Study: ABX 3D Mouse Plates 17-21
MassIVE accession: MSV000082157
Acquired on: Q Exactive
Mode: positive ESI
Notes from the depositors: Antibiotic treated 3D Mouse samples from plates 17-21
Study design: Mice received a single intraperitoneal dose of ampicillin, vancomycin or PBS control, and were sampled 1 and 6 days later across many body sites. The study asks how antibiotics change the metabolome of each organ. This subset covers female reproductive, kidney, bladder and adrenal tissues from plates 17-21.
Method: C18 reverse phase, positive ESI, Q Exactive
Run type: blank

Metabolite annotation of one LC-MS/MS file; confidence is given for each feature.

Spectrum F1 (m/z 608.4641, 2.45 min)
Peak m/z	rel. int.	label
60.0812	6	C3H10N+
66.0592	6
86.0965	14	C5H12N+
104.1070	64	C5H14NO+
184.0734	100	C5H15NO4P+
461.3327	7
Assignment: [M+H]+ of LPC 24:0, C32H66NO7P (rule-based lipid annotation).

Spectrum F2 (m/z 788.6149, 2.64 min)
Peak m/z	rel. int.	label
60.0814	3
86.0968	11	C5H12N+
87.0441	21	C4H7O2+
184.0732	100	C5H15NO4P+
185.0768	4
Assignment: phosphatidylcholine; PC 36:1; C44H86NO8P; [M+H]+. Only the total of carbons and double bonds is known.

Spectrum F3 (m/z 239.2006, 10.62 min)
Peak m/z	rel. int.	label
57.0704	13	C4H9+ loss of C11H18O2
69.0701	37	C5H9+ loss of C10H18O2
83.0857	12	C6H11+ loss of C9H16O2
85.0285	12	C4H5O2+ loss of C11H22
89.0599	12
97.0646	11	C6H9O+ loss of C9H18O
99.0441	100	C5H7O2+ loss of C10H20
127.0752	29	C7H11O2+ loss of C8H16
139.1121	14	C9H15O+ loss of C6H12O
239.1994	66	C15H27O2+ (precursor)
Assignment: Ion formula C15H27O2+; adduct and structure open. (p = 1.00)

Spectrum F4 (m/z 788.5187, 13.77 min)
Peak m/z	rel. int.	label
66.0764	6
120.9661	29
164.0087	30
184.0731	100	C5H15NO4P+
631.6617	10
Assignment: Level 4: C45H75NO8P+.
